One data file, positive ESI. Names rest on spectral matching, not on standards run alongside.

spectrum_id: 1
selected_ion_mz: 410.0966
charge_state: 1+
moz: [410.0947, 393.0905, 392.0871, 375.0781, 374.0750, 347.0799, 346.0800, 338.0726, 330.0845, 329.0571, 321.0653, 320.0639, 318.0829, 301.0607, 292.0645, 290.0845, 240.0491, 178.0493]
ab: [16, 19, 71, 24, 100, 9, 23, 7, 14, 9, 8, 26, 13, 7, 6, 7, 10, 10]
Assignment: The ion is C20H16N3O7+. Confidence 0.97. It comes off at 3.8 min.
Fragment ions: 178.0493 C9H8NO3+; 240.0491 C10H10NO6+; 320.0639 C14H12N2O7+•; 330.0845 C16H14N2O6+•; 346.0800 C19H12N3O4+; 374.0750 C20H12N3O5+; 392.0871 C20H14N3O6+; 410.0947 C20H16N3O7+ precursor

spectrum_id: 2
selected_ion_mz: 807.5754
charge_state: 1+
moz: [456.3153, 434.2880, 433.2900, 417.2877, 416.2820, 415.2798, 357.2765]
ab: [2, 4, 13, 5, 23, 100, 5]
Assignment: The ion is C48H80NaO8+. Class: Steroids and steroid derivatives. Confidence 0.97. It comes off at 6.2 min.
Fragment ions: 415.2798 C24H40NaO4+; 433.2900 C24H42NaO5+

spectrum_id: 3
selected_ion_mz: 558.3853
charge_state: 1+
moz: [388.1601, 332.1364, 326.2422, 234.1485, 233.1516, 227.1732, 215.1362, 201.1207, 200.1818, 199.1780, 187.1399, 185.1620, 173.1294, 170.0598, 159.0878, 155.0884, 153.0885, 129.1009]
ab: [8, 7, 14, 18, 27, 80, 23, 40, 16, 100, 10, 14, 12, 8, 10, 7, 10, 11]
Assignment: C27H52N5O7+; most likely C27H51N5O7 as [M+H]+. No structure assigned. Confidence 0.92. It comes off at 4.1 min.
Fragment ions: 159.0878 C5H11N4O2+; 170.0598 C11H8NO+; 233.1516 C13H19N3O+•; 234.1485 C14H20NO2+; 326.2422 C17H32N3O3+

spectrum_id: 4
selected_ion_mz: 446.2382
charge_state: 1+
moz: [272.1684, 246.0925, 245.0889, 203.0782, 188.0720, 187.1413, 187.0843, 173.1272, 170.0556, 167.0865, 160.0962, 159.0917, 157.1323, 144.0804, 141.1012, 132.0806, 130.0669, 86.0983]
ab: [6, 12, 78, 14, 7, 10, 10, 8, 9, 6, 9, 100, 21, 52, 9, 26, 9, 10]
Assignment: C22H32N5O5+; most likely C22H31N5O5 as [M+H]+. No structure assigned. Confidence 0.95. It comes off at 3.7 min.
Fragment ions: 132.0806 C9H10N+; 141.1012 C7H13N2O+; 144.0804 C10H10N+; 157.1323 C8H17N2O+; 159.0917 C10H11N2+; 170.0556 C6H8N3O3+; 173.1272 C8H17N2O2+; 245.0889 C11H11N5O2+•
Structure candidates for C22H31N5O5 [M+H]+, most likely first: CC(C)CC(NC(=O)C(C)N)C(=O)NC(Cc1c[nH]c2ccccc12)C(=O)NCC(=O)O (in silico) (0.07); CCC(C)C(NC(=O)C(C)N)C(=O)NC(Cc1c[nH]c2ccccc12)C(=O)NCC(=O)O (in silico) (0.03); none of these (0.90)

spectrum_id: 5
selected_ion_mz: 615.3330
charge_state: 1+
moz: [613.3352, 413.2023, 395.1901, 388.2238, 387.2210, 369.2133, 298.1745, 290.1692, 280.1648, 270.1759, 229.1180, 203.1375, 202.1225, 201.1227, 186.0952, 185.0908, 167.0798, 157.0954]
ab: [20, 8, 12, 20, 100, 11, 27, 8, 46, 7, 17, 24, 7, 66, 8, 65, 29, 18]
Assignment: C27H47N6O10+; most likely C27H46N6O10 as [M+H]+. No structure assigned. Class: Polypeptides. Confidence 0.98. It comes off at 3.5 min.
Fragment ions: 167.0798 C6H9N5O+•; 185.0908 C8H13N2O3+; 201.1227 C9H17N2O3+; 202.1225 C13H16NO+; 203.1375 C9H19N2O3+; 270.1759 C8H24N5O5+; 280.1648 C14H22N3O3+; 290.1692 C12H24N3O5+; 298.1745 C14H24N3O4+; 413.2023 C18H29N4O7+

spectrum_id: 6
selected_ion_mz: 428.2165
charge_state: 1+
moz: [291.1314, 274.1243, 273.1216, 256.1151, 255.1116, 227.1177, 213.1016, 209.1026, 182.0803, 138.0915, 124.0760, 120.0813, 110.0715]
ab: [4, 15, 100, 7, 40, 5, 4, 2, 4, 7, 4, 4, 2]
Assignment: The ion is C23H30N3O5+. Confidence 0.97. It comes off at 3.5 min.
Fragment ions: 120.0813 C8H10N+; 138.0915 C8H12NO+; 182.0803 C9H12NO3+; 227.1177 C14H15N2O+; 255.1116 C15H15N2O2+; 273.1216 C15H17N2O3+

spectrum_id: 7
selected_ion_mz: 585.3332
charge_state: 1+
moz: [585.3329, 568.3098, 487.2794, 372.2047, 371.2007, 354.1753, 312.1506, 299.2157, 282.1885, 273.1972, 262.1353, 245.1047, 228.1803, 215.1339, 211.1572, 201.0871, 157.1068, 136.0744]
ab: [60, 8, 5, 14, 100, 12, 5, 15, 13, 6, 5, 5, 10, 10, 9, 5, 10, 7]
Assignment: C25H45N8O8+; most likely C25H44N8O8 as [M+H]+. No structure assigned. Confidence 0.93. It comes off at 2.7 min.
Fragment ions: 136.0744 C8H10NO+; 228.1803 C10H22N5O+; 312.1506 C9H22N5O7+; 354.1753 C15H24N5O5+; 585.3329 C25H45N8O8+ precursor
Structure candidates for C25H44N8O8 [M+H]+, most likely first: CC(C)C(NC(=O)C1CCCN1C(=O)C(CC(=O)O)NC(=O)C(NC(=O)C(N)CCCNC(=N)N)C(C)C)C(=O)O (in silico) (0.17); none of these (0.83)

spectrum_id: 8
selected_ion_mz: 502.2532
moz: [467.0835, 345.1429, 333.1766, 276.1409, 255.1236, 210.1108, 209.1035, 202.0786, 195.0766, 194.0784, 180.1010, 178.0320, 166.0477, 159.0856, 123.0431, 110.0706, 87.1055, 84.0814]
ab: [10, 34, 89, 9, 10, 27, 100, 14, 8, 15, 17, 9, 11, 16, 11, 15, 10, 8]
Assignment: No confident match or formula. It comes off at 4.3 min.

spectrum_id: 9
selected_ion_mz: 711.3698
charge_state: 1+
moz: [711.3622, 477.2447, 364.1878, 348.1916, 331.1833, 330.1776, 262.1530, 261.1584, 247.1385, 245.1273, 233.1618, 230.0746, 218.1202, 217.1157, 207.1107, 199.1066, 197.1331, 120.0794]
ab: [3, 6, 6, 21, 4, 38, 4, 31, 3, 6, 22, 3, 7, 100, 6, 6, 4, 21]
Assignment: C36H51N6O9+; most likely C36H50N6O9 as [M+H]+. No structure assigned. Confidence 0.93. It comes off at 4.1 min.
Fragment ions: 120.0794 C8H10N+; 199.1066 C9H15N2O3+; 245.1273 C14H17N2O2+; 261.1584 C15H21N2O2+; 348.1916 C18H26N3O4+; 711.3622 C36H51N6O9+ precursor

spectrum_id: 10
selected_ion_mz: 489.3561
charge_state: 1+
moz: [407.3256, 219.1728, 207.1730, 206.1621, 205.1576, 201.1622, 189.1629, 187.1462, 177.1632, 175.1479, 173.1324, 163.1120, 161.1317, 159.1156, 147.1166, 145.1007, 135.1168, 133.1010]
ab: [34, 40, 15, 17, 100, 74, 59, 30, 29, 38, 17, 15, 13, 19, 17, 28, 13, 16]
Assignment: Tentative: euscaphic acid (C30H48O5, [M+H]+), C1CC2C(C)(C)C(O)C(O)CC2(C)C2CC=C3C4C(C(=O)O)(CCC(C)C4(C)O)CCC3(C)C12C, or a close isomer. It comes off at 5.7 min.
Fragment ions: 133.1010 C10H13+; 135.1168 C10H15+; 145.1007 C11H13+; 147.1166 C11H15+; 159.1156 C12H15+; 161.1317 C12H17+; 163.1120 C11H15O+; 173.1324 C13H17+; 175.1479 C13H19+; 177.1632 C13H21+; 189.1629 C14H21+; 201.1622 C15H21+; 205.1576 C14H21O+; 207.1730 C14H23O+; 219.1728 C15H23O+

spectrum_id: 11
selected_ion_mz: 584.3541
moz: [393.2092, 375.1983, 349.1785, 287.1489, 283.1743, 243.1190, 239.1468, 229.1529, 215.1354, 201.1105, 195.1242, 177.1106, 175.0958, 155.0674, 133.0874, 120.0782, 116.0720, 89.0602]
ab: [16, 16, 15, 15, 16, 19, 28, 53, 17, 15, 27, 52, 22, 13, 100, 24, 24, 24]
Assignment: No annotation. It comes off at 3.8 min.

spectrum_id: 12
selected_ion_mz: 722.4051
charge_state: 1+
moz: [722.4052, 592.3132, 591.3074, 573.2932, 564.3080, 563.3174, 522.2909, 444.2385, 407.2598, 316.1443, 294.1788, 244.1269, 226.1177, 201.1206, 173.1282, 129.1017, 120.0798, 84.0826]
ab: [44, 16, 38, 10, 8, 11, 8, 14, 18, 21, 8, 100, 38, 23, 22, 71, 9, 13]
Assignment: C34H56N7O10+; most likely C34H55N7O10 as [M+H]+. No structure assigned. Confidence 0.97. It comes off at 3.7 min.
Fragment ions: 120.0798 C8H10N+; 129.1017 C6H13N2O+; 173.1282 C8H17N2O2+; 226.1177 C10H16N3O3+; 244.1269 C8H16N6O3+•; 407.2598 C16H35N6O6+; 522.2909 C25H40N5O7+; 722.4052 C34H56N7O10+ precursor

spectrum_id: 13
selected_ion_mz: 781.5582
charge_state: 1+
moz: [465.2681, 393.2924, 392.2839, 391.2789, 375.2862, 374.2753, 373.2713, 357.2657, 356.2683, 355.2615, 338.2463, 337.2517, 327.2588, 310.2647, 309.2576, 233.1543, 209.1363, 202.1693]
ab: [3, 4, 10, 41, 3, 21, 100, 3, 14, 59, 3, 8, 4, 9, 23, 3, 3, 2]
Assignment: The ion is C48H77O8+. Confidence 1.00. It comes off at 6.0 min.
Fragment ions: 309.2576 C23H33+; 337.2517 C24H33O+; 355.2615 C24H35O2+; 356.2683 C24H36O2+•; 373.2713 C24H37O3+

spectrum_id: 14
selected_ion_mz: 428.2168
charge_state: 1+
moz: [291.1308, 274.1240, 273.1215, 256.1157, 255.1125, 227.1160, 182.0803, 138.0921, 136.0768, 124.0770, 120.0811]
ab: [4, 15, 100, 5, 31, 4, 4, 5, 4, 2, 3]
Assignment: The ion is C23H30N3O5+. Confidence 0.97. It comes off at 3.4 min.
Fragment ions: 182.0803 C9H12NO3+; 255.1125 C15H15N2O2+; 273.1215 C15H17N2O3+

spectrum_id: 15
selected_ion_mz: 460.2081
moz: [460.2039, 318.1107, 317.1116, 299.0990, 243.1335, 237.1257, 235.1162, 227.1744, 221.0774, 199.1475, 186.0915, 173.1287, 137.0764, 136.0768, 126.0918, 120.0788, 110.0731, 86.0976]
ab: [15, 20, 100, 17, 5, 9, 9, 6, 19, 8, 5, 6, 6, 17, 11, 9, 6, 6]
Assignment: Unassigned. It comes off at 3.8 min.

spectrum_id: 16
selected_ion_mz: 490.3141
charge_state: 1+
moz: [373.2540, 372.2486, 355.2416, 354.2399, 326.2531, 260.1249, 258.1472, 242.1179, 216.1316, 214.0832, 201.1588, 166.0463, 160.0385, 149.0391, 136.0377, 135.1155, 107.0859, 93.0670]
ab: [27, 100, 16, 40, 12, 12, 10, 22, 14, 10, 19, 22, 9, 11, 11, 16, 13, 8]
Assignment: The ion is C28H44NO6+. Confidence 0.90. It comes off at 6.4 min.
Fragment ions: 107.0859 C8H11+; 135.1155 C10H15+; 160.0385 C9H6NO2+; 214.0832 C10H14O5+•; 242.1179 C15H16NO2+; 258.1472 C16H20NO2+; 354.2399 C20H34O5+•

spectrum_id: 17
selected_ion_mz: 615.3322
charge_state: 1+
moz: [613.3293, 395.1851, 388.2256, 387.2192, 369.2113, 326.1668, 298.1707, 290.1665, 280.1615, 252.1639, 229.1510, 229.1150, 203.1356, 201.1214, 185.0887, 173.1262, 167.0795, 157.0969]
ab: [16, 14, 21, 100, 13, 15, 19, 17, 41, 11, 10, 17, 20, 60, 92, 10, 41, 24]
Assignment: C27H47N6O10+; most likely C27H46N6O10 as [M+H]+. No structure assigned. Confidence 0.96. It comes off at 3.5 min.
Fragment ions: 157.0969 C7H13N2O2+; 167.0795 C6H9N5O+•; 280.1615 C9H22N5O5+; 290.1665 C21H22O+•; 298.1707 C9H24N5O6+; 326.1668 C10H24N5O7+; 387.2192 C12H31N6O8+

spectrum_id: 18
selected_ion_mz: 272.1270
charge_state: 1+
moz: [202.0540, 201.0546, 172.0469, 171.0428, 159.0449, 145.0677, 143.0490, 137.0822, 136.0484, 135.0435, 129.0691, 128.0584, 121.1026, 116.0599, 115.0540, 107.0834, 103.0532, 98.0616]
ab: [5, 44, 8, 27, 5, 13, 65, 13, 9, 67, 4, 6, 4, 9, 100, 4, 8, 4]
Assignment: [M+H]+ of Piperyline (C16H17NO3); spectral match. O=C(C=CC=Cc1ccc2c(c1)OCO2)N1CCCC1 Regioisomers cannot be ruled out by MS2. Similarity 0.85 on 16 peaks. It comes off at 5.4 min.
Fragment ions: 103.0532 C8H7+; 115.0540 C9H7+; 135.0435 C8H7O2+; 137.0822 C8H11NO+•; 143.0490 C10H7O+; 171.0428 C11H7O2+; 201.0546 C12H9O3+ (*C(=O)C=CC=Cc1ccc2c(c1)OCO2)

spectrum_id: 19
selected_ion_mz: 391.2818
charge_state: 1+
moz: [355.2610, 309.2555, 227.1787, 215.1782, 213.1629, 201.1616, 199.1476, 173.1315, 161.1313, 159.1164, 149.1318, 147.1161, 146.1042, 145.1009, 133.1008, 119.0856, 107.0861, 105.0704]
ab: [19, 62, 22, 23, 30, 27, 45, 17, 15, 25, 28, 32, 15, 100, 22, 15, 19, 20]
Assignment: [M+H]+ of 12-Ketolithocholic acid (C24H38O4); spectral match. CC(CCC(=O)O)C1CCC2C3CCC4CC(O)CCC4(C)C3CC(=O)C12C. It comes off at 5.9 min.
Fragment ions: 105.0704 C8H9+; 107.0861 C8H11+; 119.0856 C9H11+; 133.1008 C10H13+; 145.1009 C11H13+; 147.1161 C11H15+; 149.1318 C11H17+; 159.1164 C12H15+; 161.1313 C12H17+; 173.1315 C13H17+; 199.1476 C15H19+; 213.1629 C16H21+; 215.1782 C16H23+; 227.1787 C17H23+; 309.2555 C23H33+; 355.2610 C24H35O2+

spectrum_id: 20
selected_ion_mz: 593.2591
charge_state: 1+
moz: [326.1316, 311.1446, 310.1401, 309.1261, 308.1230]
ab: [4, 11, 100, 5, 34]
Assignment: The ion is C34H38N2NaO6+. Another ion of the same compound would help confirm this. Confidence 0.98. It comes off at 5.8 min.
Fragment ions: 308.1230 C14H21NaO6+•; 310.1401 C17H21NNaO3+

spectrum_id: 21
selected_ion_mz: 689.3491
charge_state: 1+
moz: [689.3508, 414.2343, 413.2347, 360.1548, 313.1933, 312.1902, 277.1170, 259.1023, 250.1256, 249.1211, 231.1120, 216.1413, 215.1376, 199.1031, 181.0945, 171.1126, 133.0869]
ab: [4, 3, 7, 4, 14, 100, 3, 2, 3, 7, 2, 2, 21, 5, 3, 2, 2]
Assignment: C33H49N6O10+; most likely C33H48N6O10 as [M+H]+. No structure assigned. Confidence 0.96. It comes off at 3.6 min.
Fragment ions: 199.1031 C4H15N4O5+; 215.1376 C10H19N2O3+; 312.1902 C15H26N3O4+; 413.2347 C14H33N6O8+; 689.3508 C33H49N6O10+ precursor
Structure candidates for C33H48N6O10 [M+H]+, most likely first: CC(C)C(NC(=O)C1CCCN1C(=O)C1CCCN1C(=O)C(NC(=O)C(Cc1ccccc1)NC(=O)C(N)CCC(=O)O)C(C)O)C(=O)O (in silico) (0.21); none of these (0.79)

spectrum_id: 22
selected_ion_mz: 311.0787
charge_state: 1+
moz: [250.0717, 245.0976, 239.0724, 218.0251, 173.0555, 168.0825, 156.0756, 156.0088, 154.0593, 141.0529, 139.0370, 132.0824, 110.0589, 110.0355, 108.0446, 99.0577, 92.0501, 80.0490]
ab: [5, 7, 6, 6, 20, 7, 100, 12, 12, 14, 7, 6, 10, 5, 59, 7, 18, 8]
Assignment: [M+H]+ of C12H14N4O4S. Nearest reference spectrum Sulfadimethoxine, c1(S(=O)(=O)Nc2cc(OC)nc(OC)n2)ccc(N)cc1; the fit is partial, so an isomer is as likely. Ambiguous: Sulfadoxine (COc1ncnc(NS(=O)(=O)c2ccc(N)cc2)c1OC) fits too. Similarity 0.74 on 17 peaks. It comes off at 4.3 min.
Fragment ions: 80.0490 C5H6N+; 92.0501 C6H6N+; 108.0446 C6H6NO+; 141.0529 C5H7N3O2+•; 156.0088 C4H4N4OS+•; 156.0756 C6H10N3O2+; 173.0555 C6H9N2O4+

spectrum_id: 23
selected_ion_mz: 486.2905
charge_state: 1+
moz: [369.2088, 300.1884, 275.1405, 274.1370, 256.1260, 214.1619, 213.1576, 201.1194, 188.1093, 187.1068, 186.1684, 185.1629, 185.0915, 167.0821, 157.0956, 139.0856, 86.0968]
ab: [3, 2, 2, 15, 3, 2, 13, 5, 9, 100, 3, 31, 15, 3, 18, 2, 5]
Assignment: C22H40N5O7+; most likely C22H39N5O7 as [M+H]+. No structure assigned. Confidence 1.00. It comes off at 2.9 min.
Fragment ions: 86.0968 C5H12N+; 185.0915 C8H13N2O3+; 187.1068 C8H15N2O3+
Structure candidates for C22H39N5O7 [M+H]+, most likely first: CC(C)CC(NC(=O)C(N)C(C)C)C(=O)NC(CO)C(=O)N1CCCC1C(=O)NC(C)C(=O)O (0.30); CCC(C)C(NC(=O)C(N)C(C)C)C(=O)NC(CO)C(=O)N1CCCC1C(=O)NC(C)C(=O)O (in silico) (0.05); none of these (0.65)

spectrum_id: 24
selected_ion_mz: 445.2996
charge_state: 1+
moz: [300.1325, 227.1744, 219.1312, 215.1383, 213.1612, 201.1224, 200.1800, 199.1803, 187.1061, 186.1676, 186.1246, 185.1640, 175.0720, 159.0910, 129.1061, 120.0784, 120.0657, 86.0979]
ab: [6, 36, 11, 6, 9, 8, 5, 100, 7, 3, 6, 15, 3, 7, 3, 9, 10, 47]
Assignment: C21H41N4O6+; most likely C21H40N4O6 as [M+H]+. No structure assigned. Confidence 0.94. It comes off at 3.3 min.
Fragment ions: 120.0657 C4H10NO3+; 159.0910 C10H11N2+; 185.1640 C10H21N2O+; 199.1803 C11H23N2O+; 201.1224 C9H17N2O3+; 215.1383 C10H19N2O3+; 227.1744 C12H23N2O2+

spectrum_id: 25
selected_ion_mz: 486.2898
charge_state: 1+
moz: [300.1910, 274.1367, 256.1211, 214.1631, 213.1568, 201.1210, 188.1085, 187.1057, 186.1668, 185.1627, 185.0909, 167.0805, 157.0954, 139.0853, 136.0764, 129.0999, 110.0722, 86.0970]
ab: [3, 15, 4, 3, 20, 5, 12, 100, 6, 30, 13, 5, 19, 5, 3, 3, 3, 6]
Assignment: C22H40N5O7+; most likely C22H39N5O7 as [M+H]+. No structure assigned. Confidence 0.97. It comes off at 2.9 min.
Fragment ions: 86.0970 C5H12N+; 139.0853 C7H11N2O+; 167.0805 C8H11N2O2+; 185.0909 C8H13N2O3+
Structure candidates for C22H39N5O7 [M+H]+, most likely first: CC(C)CC(NC(=O)C(N)C(C)C)C(=O)NC(CO)C(=O)N1CCCC1C(=O)NC(C)C(=O)O (0.30); CCC(C)C(NC(=O)C(N)C(C)C)C(=O)NC(CO)C(=O)N1CCCC1C(=O)NC(C)C(=O)O (in silico) (0.05); none of these (0.65)

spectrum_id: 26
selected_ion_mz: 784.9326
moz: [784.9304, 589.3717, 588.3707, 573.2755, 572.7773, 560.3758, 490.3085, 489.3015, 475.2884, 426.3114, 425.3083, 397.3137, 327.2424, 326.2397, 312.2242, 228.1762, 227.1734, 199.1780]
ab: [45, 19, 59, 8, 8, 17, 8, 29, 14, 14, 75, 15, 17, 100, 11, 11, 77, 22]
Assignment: Unknown. It comes off at 4.8 min.

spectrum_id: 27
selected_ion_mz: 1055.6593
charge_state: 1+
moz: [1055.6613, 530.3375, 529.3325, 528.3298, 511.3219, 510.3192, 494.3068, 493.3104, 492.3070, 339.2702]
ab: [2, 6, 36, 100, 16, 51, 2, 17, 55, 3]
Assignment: C28H49NO6S, [2M+H]+: CC(CCC(=O)NCC(C)(C)S(=O)(=O)O)C1CCC2C3C(O)CC4CC(O)CCC4(C)C3CCC12C or an isomer (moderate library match). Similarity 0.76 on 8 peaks. It comes off at 6.5 min.
Fragment ions: 339.2702 C21H39OS+; 1055.6613 C56H99N2O12S2+ precursor

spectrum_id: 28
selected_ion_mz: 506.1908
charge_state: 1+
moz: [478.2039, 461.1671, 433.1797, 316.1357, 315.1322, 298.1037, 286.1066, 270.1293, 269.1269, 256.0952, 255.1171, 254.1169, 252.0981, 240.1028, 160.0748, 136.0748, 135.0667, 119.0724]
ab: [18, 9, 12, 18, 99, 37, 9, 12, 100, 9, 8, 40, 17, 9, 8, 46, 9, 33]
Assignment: C27H28N3O7+; most likely C27H27N3O7 as [M+H]+. No structure assigned. Class: Carboxylic acids and derivatives. Confidence 0.98. It comes off at 3.3 min.
Fragment ions: 119.0724 C8H9N+•; 136.0748 C8H10NO+; 160.0748 C10H10NO+; 254.1169 C16H16NO2+; 256.0952 C15H14NO3+; 269.1269 C16H17N2O2+; 286.1066 C16H16NO4+; 315.1322 C17H19N2O4+
Structure candidates for C27H27N3O7 [M+H]+, most likely first: NC1Cc2ccc(O)c(c2)Oc2ccc(cc2)CC(C(=O)O)NC(=O)C(Cc2ccc(O)cc2)NC1=O (in silico) (0.14); NC1Cc2ccc(cc2)Oc2cc(ccc2O)CC(C(=O)O)N=C(O)C(Cc2ccc(O)cc2)N=C1O (in silico) (0.03); none of these (0.83)

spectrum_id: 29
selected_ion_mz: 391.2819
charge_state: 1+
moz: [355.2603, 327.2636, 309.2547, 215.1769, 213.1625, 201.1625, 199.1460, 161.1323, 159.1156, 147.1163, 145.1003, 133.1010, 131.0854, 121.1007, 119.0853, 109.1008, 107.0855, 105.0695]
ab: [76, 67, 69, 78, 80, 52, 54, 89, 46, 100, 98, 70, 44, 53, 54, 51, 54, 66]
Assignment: C24H39O4+; most likely C24H38O4 as [M+H]+. No structure assigned. Confidence 0.76. It comes off at 5.7 min.
Fragment ions: 105.0695 C8H9+; 107.0855 C8H11+; 109.1008 C8H13+; 119.0853 C9H11+; 121.1007 C9H13+; 131.0854 C10H11+; 133.1010 C10H13+; 145.1003 C11H13+; 147.1163 C11H15+; 159.1156 C12H15+; 161.1323 C12H17+; 201.1625 C15H21+; 213.1625 C16H21+
Structure candidates, most likely first: CC(CCC(=O)O)C1CCC2C3CC(=O)C4CC(O)CCC4(C)C3CCC12C as [M+H]+ (0.16); 3beta,7beta-Dihydroxychol-5-en-24-oic Acid, CC(CCC(=O)O)C1CCC2C3C(O)C=C4CC(O)CCC4(C)C3CCC12C as [M+H]+ (0.06); Muricholic acid, CC(CCC(=O)O)C1CCC2C3C(O)C(O)C4CC(O)CCC4(C)C3CCC12C as [M+H-H2O]+ (0.04); 12alpha-hydroxy-3-oxo-5beta-cholan-24-oate, CC(CCC(=O)O)C1CCC2C3CCC4CC(=O)CCC4(C)C3CC(O)C12C as [M+H]+ (0.04); none of these (0.70)

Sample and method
The study covers: Homo sapiens, Bacteria
MS platform: Orbitrap Fusion
Preparation in this study: Fecal samples; TMT MS3 quantitative proteomics on Orbitrap Fusion; metabolomics by LC-MS/MS on Bruker Maxis qTOF.
Title: UC Severity Multiomics MSV000082094
